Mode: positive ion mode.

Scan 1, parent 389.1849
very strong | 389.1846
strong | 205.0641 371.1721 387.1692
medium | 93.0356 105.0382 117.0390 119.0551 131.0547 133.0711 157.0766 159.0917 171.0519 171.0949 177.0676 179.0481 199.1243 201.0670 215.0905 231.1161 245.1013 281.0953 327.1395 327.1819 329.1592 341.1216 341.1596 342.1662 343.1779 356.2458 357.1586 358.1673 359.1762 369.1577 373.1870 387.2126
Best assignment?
C22H24F3N2O+ fits the precursor and fragments; [M+H]+ of C22H23F3N2O. Structure not assigned. Retention 150 s.
Assigned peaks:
389.1846: C22H24F3N2O+ (precursor)
371.1721: C22H22F3N2+ loss of H2O
357.1586: C21H20F3N2+ loss of CH4O
342.1662: C21H22F2NO+ loss of CH2FN
341.1596: C21H21F2NO+•
329.1592: C20H21F2NO+•
231.1161: C18H15+
205.0641: C15H9O+
199.1243: C10H16FN2O+

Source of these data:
Sample origin: Sarcophyton trocheliophorum
Acquired on: maXis
Study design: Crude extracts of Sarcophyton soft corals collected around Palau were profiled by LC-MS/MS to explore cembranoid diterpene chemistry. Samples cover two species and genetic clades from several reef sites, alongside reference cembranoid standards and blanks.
Method: C18 reverse phase, ESI positive, maXis
Material: soft coral crude extract
Extract: dichloromethane-methanol (1:1)
Latitude and longitude as deposited: 7.70 N, 134.56 E
Project: Sarcophyton coral samples from Palau
Tags: Sarcophyton, cembrane, cembranoid, terpene, diterpene, Palau
